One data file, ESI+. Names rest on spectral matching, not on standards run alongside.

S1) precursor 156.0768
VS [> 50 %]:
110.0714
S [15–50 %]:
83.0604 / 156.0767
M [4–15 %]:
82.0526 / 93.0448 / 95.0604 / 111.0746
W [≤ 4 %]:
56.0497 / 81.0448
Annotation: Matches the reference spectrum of histidine. Formula C6H9N3O2, ion [M+H]+, structure NC(Cc1c[nH]cn1)C(=O)O. tR 20.5 min. CE 53.
Annotated peaks: m/z 56.0497 C3H6N+; m/z 81.0448 C4H5N2+ (*Cc1c[nH]cn1); m/z 83.0604 C4H7N2+ (*Cc1c[nH]cn1); m/z 93.0448 C5H5N2+ (loss of CH5NO2); m/z 95.0604 C5H7N2+ (loss of CH3NO2); m/z 110.0714 C5H8N3+ histidine immonium; m/z 156.0767 C6H10N3O2+ precursor

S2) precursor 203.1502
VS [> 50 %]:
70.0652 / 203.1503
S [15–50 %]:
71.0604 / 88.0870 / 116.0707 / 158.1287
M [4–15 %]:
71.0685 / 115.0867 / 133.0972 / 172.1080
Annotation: Neutral formula C8H18N4O2 ([M+H]+); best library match Symmetric dimethylarginine, SMILES CN=C(NC)NCCCC(N)C(=O)O. A positional isomer or stereoisomer could give the same spectrum. tR 20.5 min. CE 53.
Annotated peaks: m/z 70.0652 C4H8N+; m/z 71.0604 C3H7N2+; m/z 88.0870 C3H10N3+; m/z 115.0867 C5H11N2O+ (loss of C3H8N2O); m/z 116.0707 C5H10NO2+ (*CCCC(N)C(=O)O); m/z 133.0972 C5H13N2O2+ (*NCCCC(N)C(=O)O); m/z 158.1287 C7H16N3O+ (loss of CH3NO); m/z 172.1080 C7H14N3O2+ (loss of CH5N); m/z 203.1503 C8H19N4O2+ precursor

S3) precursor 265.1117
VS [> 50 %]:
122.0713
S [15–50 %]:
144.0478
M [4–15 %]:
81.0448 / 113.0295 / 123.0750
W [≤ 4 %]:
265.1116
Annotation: Level 2: Thiamine | C12H17N4OS | [M]+ | Cc1ncc(C[n+]2csc(CCO)c2C)c(=N)[nH]1. tR 20.5 min. CE 53.
Annotated peaks: m/z 81.0448 C4H5N2+; m/z 122.0713 C6H8N3+ (*Cc1cnc(C)[nH]c1=N); m/z 144.0478 C6H10NOS+; m/z 265.1116 C12H17N4OS+ precursor

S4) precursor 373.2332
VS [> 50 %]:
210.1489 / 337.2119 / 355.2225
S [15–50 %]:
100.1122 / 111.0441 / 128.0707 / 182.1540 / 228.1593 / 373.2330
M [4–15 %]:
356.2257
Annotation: Ion formula C18H33N2O6+; adduct and structure open. Estimated probability 0.98. tR 20.6 min. CE 53.
Annotated peaks: m/z 100.1122 C6H14N+; m/z 111.0441 C6H7O2+; m/z 128.0707 C6H10NO2+; m/z 182.1540 C11H20NO+; m/z 210.1489 C12H20NO2+; m/z 228.1593 C12H22NO3+; m/z 337.2119 C18H29N2O4+ (loss of 2 H2O); m/z 355.2225 C18H31N2O5+ (loss of H2O); m/z 373.2330 C18H33N2O6+ precursor

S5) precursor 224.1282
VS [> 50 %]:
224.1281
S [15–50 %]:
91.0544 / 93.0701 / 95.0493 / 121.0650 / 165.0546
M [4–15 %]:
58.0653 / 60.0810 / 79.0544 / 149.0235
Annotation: Ion formula C12H18NO3+; adduct and structure open. Estimated probability 1.00. tR 20.6 min. CE 53.
Chance of each structure for C12H18NO3 [M]+: 10% tyrosine betaine, C[N+](C)(C)C(Cc1ccc(O)cc1)C(=O)O; 5% C[N+](C)(C)CC(OC(=O)O)c1ccccc1 (in silico); 85% other
Annotated peaks: m/z 58.0653 C3H8N+; m/z 60.0810 C3H10N+; m/z 79.0544 C6H7+; m/z 91.0544 C7H7+; m/z 93.0701 C7H9+; m/z 95.0493 C6H7O+; m/z 121.0650 C8H9O+; m/z 165.0546 C9H9O3+ (loss of C3H9N); m/z 224.1281 C12H18NO3+ precursor

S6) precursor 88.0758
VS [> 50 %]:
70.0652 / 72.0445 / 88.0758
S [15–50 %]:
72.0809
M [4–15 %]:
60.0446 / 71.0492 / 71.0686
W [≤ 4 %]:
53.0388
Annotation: Ion formula C4H10NO+; adduct and structure open. Estimated probability 0.96. tR 20.6 min. CE 53.
Annotated peaks: m/z 60.0446 C2H6NO+ (loss of C2H4); m/z 70.0652 C4H8N+ (loss of H2O); m/z 71.0492 C4H7O+ (loss of NH3); m/z 72.0445 C3H6NO+ (loss of CH4); m/z 88.0758 C4H10NO+ precursor

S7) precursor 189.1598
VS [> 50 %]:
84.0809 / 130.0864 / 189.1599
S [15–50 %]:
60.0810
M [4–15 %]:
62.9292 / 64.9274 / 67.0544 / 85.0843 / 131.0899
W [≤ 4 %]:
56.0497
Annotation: C9H20N2O2, seen as [M+H]+. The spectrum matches Nepsilon,nepsilon,nepsilon-trimethyllysine, C(N)(CCCC[N+](C)(C)C)C(=O)[O-] (MSI level 2). tR 20.6 min. CE 53.
Annotated peaks: m/z 60.0810 C3H10N+ protonated trimethylamine; m/z 84.0809 C5H10N+; m/z 130.0864 C6H12NO2+ (loss of C3H9N); m/z 189.1599 C9H21N2O2+ precursor

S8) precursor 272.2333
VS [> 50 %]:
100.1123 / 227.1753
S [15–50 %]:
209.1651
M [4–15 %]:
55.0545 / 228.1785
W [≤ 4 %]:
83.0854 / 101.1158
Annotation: Formula only (level 4): C14H29N3O2, [M+H]+. tR 20.7 min. CE 53.
Annotated peaks: m/z 55.0545 C4H7+; m/z 100.1123 C6H14N+; m/z 209.1651 C12H21N2O+ (loss of C2H9NO); m/z 227.1753 C12H23N2O2+ (loss of C2H7N)

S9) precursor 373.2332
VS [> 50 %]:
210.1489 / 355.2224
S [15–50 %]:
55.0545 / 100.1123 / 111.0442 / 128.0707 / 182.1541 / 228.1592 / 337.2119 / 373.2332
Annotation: Ion formula C18H33N2O6+; adduct and structure open. Estimated probability 0.98. tR 20.7 min. CE 53.
Annotated peaks: m/z 55.0545 C4H7+; m/z 100.1123 C6H14N+; m/z 111.0442 C6H7O2+; m/z 128.0707 C6H10NO2+; m/z 182.1541 C11H20NO+; m/z 210.1489 C12H20NO2+; m/z 228.1592 C12H22NO3+; m/z 337.2119 C18H29N2O4+ (loss of 2 H2O); m/z 355.2224 C18H31N2O5+ (loss of H2O); m/z 373.2332 C18H33N2O6+ precursor

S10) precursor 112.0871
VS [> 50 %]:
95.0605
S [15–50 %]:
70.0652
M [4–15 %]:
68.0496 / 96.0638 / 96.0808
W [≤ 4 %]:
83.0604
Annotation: Likely formula C5H9N3 ([M+H]+, ion C5H10N3+). Estimated probability 0.99. tR 20.7 min. CE 53.
Chance of each structure for C5H9N3 [M+H]+: 41% Histamine, NCCc1c[nH]cn1; 59% other
Annotated peaks: m/z 68.0496 C4H6N+ (loss of CH4N2); m/z 70.0652 C4H8N+ (loss of CH2N2); m/z 95.0605 C5H7N2+ (loss of NH3)

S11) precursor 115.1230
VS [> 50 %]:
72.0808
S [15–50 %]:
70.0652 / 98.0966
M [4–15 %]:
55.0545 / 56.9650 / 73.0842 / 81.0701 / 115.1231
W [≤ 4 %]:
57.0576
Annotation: Likely formula C6H14N2 ([M+H]+, ion C6H15N2+). Estimated probability 0.91. tR 20.7 min. CE 53.
Annotated peaks: m/z 55.0545 C4H7+ (loss of C2H8N2); m/z 70.0652 C4H8N+ (loss of C2H7N); m/z 72.0808 C4H10N+ (loss of C2H5N); m/z 98.0966 C6H12N+ (loss of NH3); m/z 115.1231 C6H15N2+ precursor

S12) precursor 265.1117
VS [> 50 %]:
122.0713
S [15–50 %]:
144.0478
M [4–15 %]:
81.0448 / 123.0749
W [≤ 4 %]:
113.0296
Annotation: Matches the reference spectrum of Thiamine. Formula C12H17N4OS, ion [M]+, structure Cc1ncc(C[n+]2csc(CCO)c2C)c(=N)[nH]1. Compound class: Organoheterocyclic compounds > Diazines. tR 20.8 min. CE 53.
Annotated peaks: m/z 81.0448 C4H5N2+; m/z 122.0713 C6H8N3+ (*Cc1cnc(C)[nH]c1=N); m/z 144.0478 C6H10NOS+

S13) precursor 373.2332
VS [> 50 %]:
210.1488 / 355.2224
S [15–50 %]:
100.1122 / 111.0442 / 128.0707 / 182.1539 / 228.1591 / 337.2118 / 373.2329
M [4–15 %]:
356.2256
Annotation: Ion formula C18H33N2O6+; adduct and structure open. Estimated probability 0.98. tR 20.8 min. CE 53.
Annotated peaks: m/z 100.1122 C6H14N+; m/z 111.0442 C6H7O2+; m/z 128.0707 C6H10NO2+; m/z 182.1539 C11H20NO+; m/z 210.1488 C12H20NO2+; m/z 228.1591 C12H22NO3+; m/z 337.2118 C18H29N2O4+ (loss of 2 H2O); m/z 355.2224 C18H31N2O5+ (loss of H2O); m/z 373.2329 C18H33N2O6+ precursor

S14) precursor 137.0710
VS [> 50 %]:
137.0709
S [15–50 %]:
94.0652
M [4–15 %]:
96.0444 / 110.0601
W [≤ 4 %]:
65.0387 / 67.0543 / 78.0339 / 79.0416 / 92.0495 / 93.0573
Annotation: Putatively 1-Methylnicotinamide (C7H9N2O, [M]+): C[n+]1cccc(C(N)=O)c1. tR 20.8 min. CE 53.
Annotated peaks: m/z 65.0387 C5H5+ (loss of C2H4N2O); m/z 67.0543 C5H7+ (loss of C2H2N2O); m/z 78.0339 C5H4N+ (loss of C2H5NO); m/z 92.0495 C6H6N+ (loss of CH3NO); m/z 93.0573 C6H7N+•; m/z 94.0652 C6H8N+ (loss of HNCO); m/z 96.0444 C5H6NO+ (loss of C2H3N); m/z 110.0601 C6H8NO+ (loss of HCN); m/z 137.0709 C7H9N2O+ precursor

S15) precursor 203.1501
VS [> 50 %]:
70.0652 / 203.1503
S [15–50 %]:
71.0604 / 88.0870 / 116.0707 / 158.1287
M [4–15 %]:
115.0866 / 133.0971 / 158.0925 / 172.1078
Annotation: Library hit: Symmetric dimethylarginine; C8H18N4O2; [M+H]+; CN=C(NC)NCCCC(N)C(=O)O. The spectrum does not separate it from N,N-dimethylarginine (CN(C)C(=N)NCCCC(N)C(=O)O). Belongs to Carboxylic acids and derivatives. tR 20.8 min. CE 53.
Annotated peaks: m/z 70.0652 C4H8N+; m/z 71.0604 C3H7N2+; m/z 88.0870 C3H10N3+; m/z 115.0866 C5H11N2O+ (loss of C3H8N2O); m/z 116.0707 C5H10NO2+ (loss of C3H9N3); m/z 133.0971 C5H13N2O2+ (loss of C3H6N2); m/z 158.1287 C7H16N3O+ (loss of CH3NO); m/z 172.1078 C7H14N3O2+ (loss of CH5N); m/z 203.1503 C8H19N4O2+ precursor

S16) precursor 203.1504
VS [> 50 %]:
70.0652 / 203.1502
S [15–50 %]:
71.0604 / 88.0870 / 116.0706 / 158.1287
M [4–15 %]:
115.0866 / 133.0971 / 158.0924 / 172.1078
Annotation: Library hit: Symmetric dimethylarginine; C8H18N4O2; [M+H]+; CN=C(NC)NCCCC(N)C(=O)O. The isomer N,N-dimethylarginine (CN(C)C(=N)NCCCC(N)C(=O)O) fits about as well. tR 20.8 min. CE 53.
Annotated peaks: m/z 70.0652 C4H8N+; m/z 71.0604 C3H7N2+; m/z 88.0870 C3H10N3+; m/z 115.0866 C5H11N2O+ (loss of C3H8N2O); m/z 116.0706 C5H10NO2+ (loss of C3H9N3); m/z 133.0971 C5H13N2O2+ (loss of C3H6N2); m/z 158.1287 C7H16N3O+ (loss of CH3NO); m/z 172.1078 C7H14N3O2+ (loss of CH5N); m/z 203.1502 C8H19N4O2+ precursor

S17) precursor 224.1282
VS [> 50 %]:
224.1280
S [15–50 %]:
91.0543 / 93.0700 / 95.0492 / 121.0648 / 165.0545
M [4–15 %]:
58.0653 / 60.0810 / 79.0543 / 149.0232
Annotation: Ion formula C12H18NO3+; adduct and structure open. Estimated probability 1.00. tR 20.8 min. CE 53.
Chance of each structure for C12H18NO3 [M]+: 10% tyrosine betaine, C[N+](C)(C)C(Cc1ccc(O)cc1)C(=O)O; 5% C[N+](C)(C)CC(OC(=O)O)c1ccccc1 (in silico); 85% other
Annotated peaks: m/z 58.0653 C3H8N+; m/z 60.0810 C3H10N+; m/z 79.0543 C6H7+; m/z 91.0543 C7H7+; m/z 93.0700 C7H9+; m/z 95.0492 C6H7O+; m/z 121.0648 C8H9O+; m/z 165.0545 C9H9O3+ (loss of C3H9N); m/z 224.1280 C12H18NO3+ precursor

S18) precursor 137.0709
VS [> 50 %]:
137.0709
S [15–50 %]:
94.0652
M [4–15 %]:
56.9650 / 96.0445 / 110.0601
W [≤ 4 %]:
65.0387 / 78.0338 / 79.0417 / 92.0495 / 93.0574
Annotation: Putatively 1-Methylnicotinamide (C7H9N2O, [M]+): C[n+]1cccc(C(N)=O)c1. tR 20.9 min. CE 53.
Annotated peaks: m/z 65.0387 C5H5+ (loss of C2H4N2O); m/z 78.0338 C5H4N+ (loss of C2H5NO); m/z 92.0495 C6H6N+ (loss of CH3NO); m/z 93.0574 C6H7N+•; m/z 94.0652 C6H8N+ (loss of HNCO); m/z 96.0445 C5H6NO+ (loss of C2H3N); m/z 110.0601 C6H8NO+ (loss of HCN); m/z 137.0709 C7H9N2O+ precursor

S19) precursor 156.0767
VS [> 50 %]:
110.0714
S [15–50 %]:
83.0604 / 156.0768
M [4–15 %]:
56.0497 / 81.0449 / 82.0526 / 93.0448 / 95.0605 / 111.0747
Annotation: [M+H]+, C6H9N3O2, NC(Cc1c[nH]cn1)C(=O)O, histidine [level 2] Regioisomers cannot be ruled out by MS2. tR 20.9 min. CE 53.
Annotated peaks: m/z 56.0497 C3H6N+; m/z 81.0449 C4H5N2+ (*Cc1c[nH]cn1); m/z 83.0604 C4H7N2+ (*Cc1c[nH]cn1); m/z 93.0448 C5H5N2+ (loss of CH5NO2); m/z 95.0605 C5H7N2+ (loss of CH3NO2); m/z 110.0714 C5H8N3+ histidine immonium; m/z 156.0768 C6H10N3O2+ precursor

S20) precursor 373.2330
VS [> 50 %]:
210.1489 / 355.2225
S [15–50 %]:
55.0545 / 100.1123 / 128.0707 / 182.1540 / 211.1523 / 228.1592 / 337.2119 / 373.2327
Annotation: Ion formula C18H33N2O6+; adduct and structure open. Estimated probability 0.98. tR 20.9 min. CE 53.
Annotated peaks: m/z 55.0545 C4H7+; m/z 100.1123 C6H14N+; m/z 128.0707 C6H10NO2+; m/z 182.1540 C11H20NO+; m/z 210.1489 C12H20NO2+; m/z 228.1592 C12H22NO3+; m/z 337.2119 C18H29N2O4+ (loss of 2 H2O); m/z 355.2225 C18H31N2O5+ (loss of H2O); m/z 373.2327 C18H33N2O6+ precursor

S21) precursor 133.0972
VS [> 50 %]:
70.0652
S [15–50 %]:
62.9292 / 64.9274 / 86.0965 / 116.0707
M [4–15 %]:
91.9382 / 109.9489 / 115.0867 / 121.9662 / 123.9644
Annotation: Ion formula C5H13N2O2+; adduct and structure open. Estimated probability 1.00. tR 21.0 min. CE 53.
Chance of each structure: 11% Ornithine, NCCCC(N)C(=O)O as [M+H]+; 5% Proline, O=C(O)C1CCCN1 as [M+NH4]+; 84% other
Annotated peaks: m/z 70.0652 C4H8N+ (loss of CH5NO2); m/z 115.0867 C5H11N2O+ (loss of H2O); m/z 116.0707 C5H10NO2+ (loss of NH3)

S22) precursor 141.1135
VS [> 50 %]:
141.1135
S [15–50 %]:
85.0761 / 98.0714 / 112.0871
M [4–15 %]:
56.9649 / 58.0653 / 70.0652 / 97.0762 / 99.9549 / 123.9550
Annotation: Likely formula C6H12N4 ([M+H]+, ion C6H13N4+). Estimated probability 0.73. tR 21.0 min. CE 53.
Chance of each structure for C6H12N4 [M+H]+: 30% Methenamine, C1N2CN3CN1CN(C2)C3; 10% 1,3,5,7-tetrazatricyclo[5.1.1.13,5]decane, C1N2CN1CN1CN(C1)C2; 6% 1,3,6,8-tetrazatricyclo[4.3.1.03,8]decane, C1CN2CN3CN1CN2C3; 4% 1,4,6,10-tetrazatricyclo[3.3.1.13,7]decane, C1C2NC3CN1CC(N2)N3; 4% 1,3,5-triazatricyclo[3.3.1.03,7]nonan-7-amine, NC12CN3CN(CN1C3)C2; 46% other
Annotated peaks: m/z 58.0653 C3H8N+ (loss of C3H5N3); m/z 70.0652 C4H8N+ (loss of C2H5N3); m/z 85.0761 C4H9N2+ (loss of C2H4N2); m/z 97.0762 C5H9N2+ (loss of CH4N2); m/z 98.0714 C4H8N3+ (loss of C2H5N); m/z 112.0871 C5H10N3+ (loss of CH3N); m/z 141.1135 C6H13N4+ precursor

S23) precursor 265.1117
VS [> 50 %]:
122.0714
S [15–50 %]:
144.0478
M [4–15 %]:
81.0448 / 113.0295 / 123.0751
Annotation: Putatively Thiamine (C12H17N4OS, [M]+): Cc1ncc(C[n+]2csc(CCO)c2C)c(=N)[nH]1. tR 21.0 min. CE 53.
Annotated peaks: m/z 81.0448 C4H5N2+; m/z 122.0714 C6H8N3+ (*Cc1cnc(C)[nH]c1=N); m/z 144.0478 C6H10NOS+

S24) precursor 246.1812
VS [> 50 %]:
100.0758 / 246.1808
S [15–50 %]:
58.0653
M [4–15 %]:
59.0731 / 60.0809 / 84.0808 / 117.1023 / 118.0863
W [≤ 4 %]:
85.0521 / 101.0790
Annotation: Ion formula C11H24N3O3+; adduct and structure open. Likely class: Carboxylic acids and derivatives. Estimated probability 1.00. tR 21.0 min. CE 53.
Chance of each structure for C11H24N3O3 [M]+: 22% C[N+](C)(C)CC(=O)NCCCCC(N)C(=O)O; 12% C[N+](C)(C)CC(=O)NC(CCCCN)C(=O)O (in silico); 66% other
Annotated peaks: m/z 58.0653 C3H8N+; m/z 60.0809 C3H10N+; m/z 84.0808 C5H10N+; m/z 100.0758 C5H10NO+; m/z 117.1023 C5H13N2O+; m/z 118.0863 C5H12NO2+; m/z 246.1808 C11H24N3O3+ precursor

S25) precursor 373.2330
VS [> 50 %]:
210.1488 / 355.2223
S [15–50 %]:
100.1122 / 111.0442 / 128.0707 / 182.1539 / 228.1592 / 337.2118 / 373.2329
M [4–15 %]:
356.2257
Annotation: Ion formula C18H33N2O6+; adduct and structure open. Estimated probability 0.98. tR 21.0 min. CE 53.
Annotated peaks: m/z 100.1122 C6H14N+; m/z 111.0442 C6H7O2+; m/z 128.0707 C6H10NO2+; m/z 182.1539 C11H20NO+; m/z 210.1488 C12H20NO2+; m/z 228.1592 C12H22NO3+; m/z 337.2118 C18H29N2O4+ (loss of 2 H2O); m/z 355.2223 C18H31N2O5+ (loss of H2O); m/z 373.2329 C18H33N2O6+ precursor

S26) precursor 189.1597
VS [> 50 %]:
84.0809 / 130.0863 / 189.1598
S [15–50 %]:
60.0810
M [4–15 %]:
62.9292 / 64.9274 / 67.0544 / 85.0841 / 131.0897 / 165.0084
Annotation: C9H20N2O2, seen as [M+H]+. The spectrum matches Nepsilon,nepsilon,nepsilon-trimethyllysine, C[N+](C)(C)CCCCC(N)C(=O)[O-] (MSI level 2). tR 21.0 min. CE 53.
Annotated peaks: m/z 60.0810 C3H10N+ protonated trimethylamine; m/z 84.0809 C5H10N+; m/z 130.0863 C6H12NO2+ (loss of C3H9N); m/z 189.1598 C9H21N2O2+ precursor

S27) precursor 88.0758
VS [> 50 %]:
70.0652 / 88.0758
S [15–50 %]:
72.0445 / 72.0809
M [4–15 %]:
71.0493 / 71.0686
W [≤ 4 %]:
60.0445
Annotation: Ion formula C4H10NO+; adduct and structure open. Estimated probability 0.96. tR 21.0 min. CE 53.
Annotated peaks: m/z 70.0652 C4H8N+ (loss of H2O); m/z 71.0493 C4H7O+ (loss of NH3); m/z 72.0445 C3H6NO+ (loss of CH4); m/z 88.0758 C4H10NO+ precursor

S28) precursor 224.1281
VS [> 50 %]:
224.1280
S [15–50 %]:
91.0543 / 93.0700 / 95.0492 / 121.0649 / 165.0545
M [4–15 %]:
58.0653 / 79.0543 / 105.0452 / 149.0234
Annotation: Ion formula C12H18NO3+; adduct and structure open. Estimated probability 1.00. tR 21.1 min. CE 53.
Chance of each structure for C12H18NO3 [M]+: 10% tyrosine betaine, C[N+](C)(C)C(Cc1ccc(O)cc1)C(=O)O; 5% C[N+](C)(C)CC(OC(=O)O)c1ccccc1 (in silico); 85% other
Annotated peaks: m/z 58.0653 C3H8N+; m/z 79.0543 C6H7+; m/z 91.0543 C7H7+; m/z 93.0700 C7H9+; m/z 95.0492 C6H7O+; m/z 121.0649 C8H9O+; m/z 165.0545 C9H9O3+ (loss of C3H9N); m/z 224.1280 C12H18NO3+ precursor

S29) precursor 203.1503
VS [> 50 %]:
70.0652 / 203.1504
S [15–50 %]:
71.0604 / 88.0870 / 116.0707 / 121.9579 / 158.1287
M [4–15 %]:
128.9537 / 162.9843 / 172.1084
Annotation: [M+H]+ of C8H18N4O2. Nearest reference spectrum Symmetric dimethylarginine, CN=C(NC)NCCCC(N)C(=O)O; the fit is partial, so an isomer is as likely. Ambiguous: N,N-dimethylarginine (CN(C)C(=N)NCCCC(N)C(=O)O) fits too. tR 21.1 min. CE 53.
Annotated peaks: m/z 70.0652 C4H8N+; m/z 71.0604 C3H7N2+; m/z 88.0870 C3H10N3+; m/z 116.0707 C5H10NO2+ (loss of C3H9N3); m/z 158.1287 C7H16N3O+ (loss of CH3NO); m/z 172.1084 C7H14N3O2+ (loss of CH5N); m/z 203.1504 C8H19N4O2+ precursor

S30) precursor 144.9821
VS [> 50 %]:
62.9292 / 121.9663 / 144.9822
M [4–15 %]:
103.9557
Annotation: Not annotated. tR 21.1 min. CE 53.

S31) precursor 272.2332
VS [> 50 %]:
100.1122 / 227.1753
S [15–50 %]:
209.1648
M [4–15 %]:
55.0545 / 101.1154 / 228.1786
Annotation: Ion C14H30N3O2+; neutral C14H29N3O2, RDBE 2; structure open. tR 21.1 min. CE 53.
Annotated peaks: m/z 55.0545 C4H7+; m/z 100.1122 C6H14N+; m/z 209.1648 C12H21N2O+ (loss of C2H9NO); m/z 227.1753 C12H23N2O2+ (loss of C2H7N)

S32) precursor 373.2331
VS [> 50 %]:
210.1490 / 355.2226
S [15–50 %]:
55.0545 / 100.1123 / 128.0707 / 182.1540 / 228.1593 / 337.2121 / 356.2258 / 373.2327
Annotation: Ion formula C18H33N2O6+; adduct and structure open. Estimated probability 0.98. tR 21.1 min. CE 53.
Annotated peaks: m/z 55.0545 C4H7+; m/z 100.1123 C6H14N+; m/z 128.0707 C6H10NO2+; m/z 182.1540 C11H20NO+; m/z 210.1490 C12H20NO2+; m/z 228.1593 C12H22NO3+; m/z 337.2121 C18H29N2O4+ (loss of 2 H2O); m/z 355.2226 C18H31N2O5+ (loss of H2O); m/z 373.2327 C18H33N2O6+ precursor

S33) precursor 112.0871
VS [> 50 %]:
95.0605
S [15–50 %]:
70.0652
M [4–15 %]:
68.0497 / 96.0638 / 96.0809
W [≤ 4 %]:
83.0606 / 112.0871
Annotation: Ion formula C5H10N3+; adduct and structure open. Estimated probability 1.00. tR 21.2 min. CE 53.
Annotated peaks: m/z 68.0497 C4H6N+ (loss of CH4N2); m/z 70.0652 C4H8N+ (loss of CH2N2); m/z 95.0605 C5H7N2+ (loss of NH3); m/z 112.0871 C5H10N3+ precursor

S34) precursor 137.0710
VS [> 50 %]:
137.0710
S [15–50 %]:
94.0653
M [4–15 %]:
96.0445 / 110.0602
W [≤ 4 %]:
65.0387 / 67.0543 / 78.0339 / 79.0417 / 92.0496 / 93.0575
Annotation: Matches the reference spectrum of 1-Methylnicotinamide. Formula C7H9N2O, ion [M]+, structure c1c(C(N)=O)ccc[n+]1C. Compound class: Organoheterocyclic compounds / Pyridines and derivatives. tR 21.2 min. CE 53.
Annotated peaks: m/z 65.0387 C5H5+ (loss of C2H4N2O); m/z 67.0543 C5H7+ (loss of C2H2N2O); m/z 78.0339 C5H4N+ (loss of C2H5NO); m/z 92.0496 C6H6N+ (loss of CH3NO); m/z 93.0575 C6H7N+•; m/z 94.0653 C6H8N+ (loss of HNCO); m/z 96.0445 C5H6NO+ (loss of C2H3N); m/z 110.0602 C6H8NO+ (loss of HCN); m/z 137.0710 C7H9N2O+ precursor

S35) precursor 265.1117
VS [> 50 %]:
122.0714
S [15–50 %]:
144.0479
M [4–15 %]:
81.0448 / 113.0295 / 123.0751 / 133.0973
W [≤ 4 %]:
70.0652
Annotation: C12H17N4OS, seen as [M]+. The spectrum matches Thiamine, Cc1ncc(C[n+]2csc(CCO)c2C)c(=N)[nH]1 (MSI level 2). tR 21.2 min. CE 53.
Annotated peaks: m/z 81.0448 C4H5N2+; m/z 122.0714 C6H8N3+ (*Cc1cnc(C)[nH]c1=N); m/z 144.0479 C6H10NOS+

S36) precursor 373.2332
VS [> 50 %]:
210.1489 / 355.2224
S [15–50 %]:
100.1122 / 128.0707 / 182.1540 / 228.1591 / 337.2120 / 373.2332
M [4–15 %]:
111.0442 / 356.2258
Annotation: Ion formula C18H33N2O6+; adduct and structure open. Estimated probability 0.98. tR 21.2 min. CE 53.
Annotated peaks: m/z 100.1122 C6H14N+; m/z 111.0442 C6H7O2+; m/z 128.0707 C6H10NO2+; m/z 182.1540 C11H20NO+; m/z 210.1489 C12H20NO2+; m/z 228.1591 C12H22NO3+; m/z 337.2120 C18H29N2O4+ (loss of 2 H2O); m/z 355.2224 C18H31N2O5+ (loss of H2O); m/z 373.2332 C18H33N2O6+ precursor

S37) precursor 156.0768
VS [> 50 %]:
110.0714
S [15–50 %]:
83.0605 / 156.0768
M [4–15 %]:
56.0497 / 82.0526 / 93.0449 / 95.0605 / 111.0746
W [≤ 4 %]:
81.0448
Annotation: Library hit: histidine; C6H9N3O2; [M+H]+; NC(Cc1c[nH]cn1)C(=O)O. Class: Organic acids and derivatives > Carboxylic acids and derivatives. tR 21.3 min. CE 53.
Annotated peaks: m/z 56.0497 C3H6N+; m/z 81.0448 C4H5N2+ (*Cc1c[nH]cn1); m/z 83.0605 C4H7N2+ (*Cc1c[nH]cn1); m/z 93.0449 C5H5N2+ (loss of CH5NO2); m/z 95.0605 C5H7N2+ (loss of CH3NO2); m/z 110.0714 C5H8N3+ histidine immonium; m/z 156.0768 C6H10N3O2+ precursor

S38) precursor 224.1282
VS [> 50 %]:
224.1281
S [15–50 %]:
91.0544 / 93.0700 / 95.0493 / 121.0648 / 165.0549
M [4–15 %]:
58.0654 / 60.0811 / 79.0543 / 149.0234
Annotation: Ion formula C12H18NO3+; adduct and structure open. Estimated probability 1.00. tR 21.3 min. CE 53.
Chance of each structure for C12H18NO3 [M]+: 10% tyrosine betaine, C[N+](C)(C)C(Cc1ccc(O)cc1)C(=O)O; 5% C[N+](C)(C)CC(OC(=O)O)c1ccccc1 (in silico); 85% other
Annotated peaks: m/z 58.0654 C3H8N+; m/z 60.0811 C3H10N+; m/z 79.0543 C6H7+; m/z 91.0544 C7H7+; m/z 93.0700 C7H9+; m/z 95.0493 C6H7O+; m/z 121.0648 C8H9O+; m/z 165.0549 C9H9O3+ (loss of C3H9N); m/z 224.1281 C12H18NO3+ precursor

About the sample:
Mass spectrometer: Thermo Q Exactive Orbitrap
Study design: Ovarian cancer cell lines OVCAR-5 and CaOV3 and their carboplatin-resistant derivatives were compared by untargeted metabolomics to find features of chemoresistance. Media-only controls, extraction blanks and pooled QCs were also run.
Method: MS/MS positive mode
Run type: pooled QC
Run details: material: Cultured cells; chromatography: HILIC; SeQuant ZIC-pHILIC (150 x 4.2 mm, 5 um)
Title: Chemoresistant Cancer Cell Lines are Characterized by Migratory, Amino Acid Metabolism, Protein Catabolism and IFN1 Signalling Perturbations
